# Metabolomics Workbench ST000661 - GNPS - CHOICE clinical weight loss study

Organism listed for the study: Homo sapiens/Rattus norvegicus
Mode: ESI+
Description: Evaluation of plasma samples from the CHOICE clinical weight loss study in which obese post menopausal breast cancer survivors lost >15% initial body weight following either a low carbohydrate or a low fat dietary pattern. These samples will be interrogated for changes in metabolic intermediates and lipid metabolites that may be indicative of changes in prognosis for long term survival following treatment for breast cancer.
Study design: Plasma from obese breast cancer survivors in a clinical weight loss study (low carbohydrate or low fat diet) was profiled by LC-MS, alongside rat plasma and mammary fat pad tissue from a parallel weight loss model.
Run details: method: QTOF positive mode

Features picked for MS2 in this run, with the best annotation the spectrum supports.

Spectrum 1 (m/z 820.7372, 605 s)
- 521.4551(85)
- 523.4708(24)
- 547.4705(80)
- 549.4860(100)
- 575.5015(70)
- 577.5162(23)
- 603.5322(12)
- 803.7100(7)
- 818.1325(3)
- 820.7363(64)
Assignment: Lipid: TG 48:2 (C51H94O6, [M+NH4]+).
Peak assignments: m/z 820.7363 C51H98NO6+ precursor; m/z 803.7100 C51H95O6+; m/z 603.5322 C39H71O4+; m/z 575.5015 C37H67O4+; m/z 549.4860 C35H65O4+; m/z 547.4705 C35H63O4+; m/z 523.4708 C33H63O4+; m/z 521.4551 C33H61O4+

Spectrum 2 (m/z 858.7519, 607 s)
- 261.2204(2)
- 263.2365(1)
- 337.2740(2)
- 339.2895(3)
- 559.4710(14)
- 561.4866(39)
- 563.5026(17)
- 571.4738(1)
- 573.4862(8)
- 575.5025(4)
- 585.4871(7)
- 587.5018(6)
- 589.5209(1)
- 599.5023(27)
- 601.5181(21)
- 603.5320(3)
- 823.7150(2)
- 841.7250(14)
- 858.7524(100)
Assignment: Level 3: TG 51:4 | C54H96O6 | [M+NH4]+. Only the total of carbons and double bonds is known.
Peak assignments: m/z 858.7524 C54H100NO6+ precursor; m/z 841.7250 C54H97O6+; m/z 823.7150 C54H95O5+; m/z 603.5320 C39H71O4+; m/z 601.5181 C39H69O4+; m/z 599.5023 C39H67O4+; m/z 587.5018 C38H67O4+; m/z 585.4871 C38H65O4+; m/z 575.5025 C37H67O4+; m/z 573.4862 C37H65O4+; m/z 563.5026 C36H67O4+; m/z 561.4866 C36H65O4+; m/z 559.4710 C36H63O4+; m/z 339.2895 C21H39O3+; m/z 337.2740 C21H37O3+

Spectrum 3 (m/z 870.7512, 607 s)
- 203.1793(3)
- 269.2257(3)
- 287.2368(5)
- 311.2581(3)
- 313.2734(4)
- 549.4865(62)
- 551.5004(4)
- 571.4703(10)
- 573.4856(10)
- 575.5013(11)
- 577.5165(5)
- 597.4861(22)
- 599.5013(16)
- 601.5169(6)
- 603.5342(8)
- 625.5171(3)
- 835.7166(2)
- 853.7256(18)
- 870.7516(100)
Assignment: Lipid: TG 52:5 (C55H96O6, [M+NH4]+). Sum composition; the individual chains are not resolved.
Peak assignments: m/z 870.7516 C55H100NO6+ precursor; m/z 853.7256 C55H97O6+; m/z 625.5171 C41H69O4+; m/z 603.5342 C39H71O4+; m/z 601.5169 C39H69O4+; m/z 599.5013 C39H67O4+; m/z 597.4861 C39H65O4+; m/z 577.5165 C37H69O4+; m/z 575.5013 C37H67O4+; m/z 573.4856 C37H65O4+; m/z 571.4703 C37H63O4+; m/z 549.4865 C35H65O4+; m/z 313.2734 C19H37O3+; m/z 311.2581 C19H35O3+; m/z 287.2368 C20H31O+; m/z 269.2257 C20H29+; m/z 203.1793 C15H23+

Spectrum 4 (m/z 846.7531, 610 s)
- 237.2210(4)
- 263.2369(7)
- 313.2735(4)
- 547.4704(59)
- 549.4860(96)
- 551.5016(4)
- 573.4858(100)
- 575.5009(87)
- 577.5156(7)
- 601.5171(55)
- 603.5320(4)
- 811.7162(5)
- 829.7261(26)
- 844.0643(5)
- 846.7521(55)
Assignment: [M+NH4]+ of TG 50:3, C53H96O6 (rule-based lipid annotation). Only the total of carbons and double bonds is known.
Peak assignments: m/z 846.7521 C53H100NO6+ precursor; m/z 829.7261 C53H97O6+; m/z 811.7162 C53H95O5+; m/z 603.5320 C39H71O4+; m/z 601.5171 C39H69O4+; m/z 575.5009 C37H67O4+; m/z 573.4858 C37H65O4+; m/z 549.4860 C35H65O4+; m/z 547.4704 C35H63O4+; m/z 263.2369 C18H31O+

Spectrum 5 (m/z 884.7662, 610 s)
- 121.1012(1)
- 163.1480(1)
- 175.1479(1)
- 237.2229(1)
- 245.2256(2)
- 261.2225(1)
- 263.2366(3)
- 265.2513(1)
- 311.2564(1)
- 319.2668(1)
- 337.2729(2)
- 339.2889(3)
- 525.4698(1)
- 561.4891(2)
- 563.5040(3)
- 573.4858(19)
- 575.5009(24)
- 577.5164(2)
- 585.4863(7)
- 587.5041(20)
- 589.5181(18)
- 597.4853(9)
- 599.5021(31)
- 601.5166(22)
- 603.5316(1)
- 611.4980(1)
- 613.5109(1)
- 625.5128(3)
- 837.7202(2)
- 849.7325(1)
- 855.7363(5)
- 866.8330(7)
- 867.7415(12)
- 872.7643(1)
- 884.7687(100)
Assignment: Lipid: TG 53:5 (C56H98O6, [M+NH4]+).
Peak assignments: m/z 884.7687 C56H102NO6+ precursor; m/z 867.7415 C56H99O6+; m/z 601.5166 C39H69O4+; m/z 599.5021 C39H67O4+; m/z 597.4853 C39H65O4+; m/z 589.5181 C38H69O4+; m/z 587.5041 C38H67O4+; m/z 585.4863 C38H65O4+; m/z 577.5164 C37H69O4+; m/z 575.5009 C37H67O4+; m/z 573.4858 C37H65O4+; m/z 563.5040 C36H67O4+; m/z 561.4891 C36H65O4+; m/z 339.2889 C21H39O3+; m/z 337.2729 C21H37O3+; m/z 265.2513 C18H33O+; m/z 263.2366 C18H31O+; m/z 261.2225 C18H29O+; m/z 245.2256 C18H29+

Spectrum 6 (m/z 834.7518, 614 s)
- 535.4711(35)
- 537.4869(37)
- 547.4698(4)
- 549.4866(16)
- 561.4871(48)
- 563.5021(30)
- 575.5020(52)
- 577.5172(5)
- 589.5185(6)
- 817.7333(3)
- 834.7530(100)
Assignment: [M+NH4]+ of TG 49:2, C52H96O6 (rule-based lipid annotation). Only the total of carbons and double bonds is known.
Peak assignments: m/z 834.7530 C52H100NO6+ precursor; m/z 589.5185 C38H69O4+; m/z 577.5172 C37H69O4+; m/z 575.5020 C37H67O4+; m/z 563.5021 C36H67O4+; m/z 561.4871 C36H65O4+; m/z 549.4866 C35H65O4+; m/z 547.4698 C35H63O4+; m/z 537.4869 C34H65O4+; m/z 535.4711 C34H63O4+

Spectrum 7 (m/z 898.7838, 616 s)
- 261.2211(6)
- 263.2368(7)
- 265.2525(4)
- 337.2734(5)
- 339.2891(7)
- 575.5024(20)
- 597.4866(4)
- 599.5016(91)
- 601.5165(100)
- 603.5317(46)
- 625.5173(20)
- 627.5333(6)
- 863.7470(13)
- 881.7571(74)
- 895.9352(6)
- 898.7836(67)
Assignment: Lipid: TG 54:5 (C57H100O6, [M+NH4]+).
Peak assignments: m/z 898.7836 C57H104NO6+ precursor; m/z 881.7571 C57H101O6+; m/z 863.7470 C57H99O5+; m/z 627.5333 C41H71O4+; m/z 625.5173 C41H69O4+; m/z 601.5165 C39H69O4+; m/z 599.5016 C39H67O4+; m/z 597.4866 C39H65O4+; m/z 575.5024 C37H67O4+; m/z 339.2891 C21H39O3+; m/z 337.2734 C21H37O3+; m/z 265.2525 C18H33O+; m/z 263.2368 C18H31O+; m/z 261.2211 C18H29O+

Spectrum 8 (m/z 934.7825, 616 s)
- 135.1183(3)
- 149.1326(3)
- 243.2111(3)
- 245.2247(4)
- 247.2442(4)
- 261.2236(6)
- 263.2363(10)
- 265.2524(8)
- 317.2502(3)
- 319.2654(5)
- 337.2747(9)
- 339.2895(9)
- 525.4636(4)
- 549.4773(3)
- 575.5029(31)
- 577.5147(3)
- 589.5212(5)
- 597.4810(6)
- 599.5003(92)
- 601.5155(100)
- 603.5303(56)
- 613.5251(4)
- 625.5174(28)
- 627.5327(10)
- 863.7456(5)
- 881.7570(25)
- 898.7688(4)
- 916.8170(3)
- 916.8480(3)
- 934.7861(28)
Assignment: [M+NH4]+ of TG 57:8, C60H100O6 (rule-based lipid annotation). Only the total of carbons and double bonds is known.
Peak assignments: m/z 934.7861 C60H104NO6+ precursor; m/z 881.7570 C57H101O6+; m/z 863.7456 C57H99O5+; m/z 627.5327 C41H71O4+; m/z 625.5174 C41H69O4+; m/z 589.5212 C38H69O4+; m/z 575.5029 C37H67O4+; m/z 339.2895 C21H39O3+; m/z 337.2747 C21H37O3+; m/z 265.2524 C18H33O+; m/z 263.2363 C18H31O+
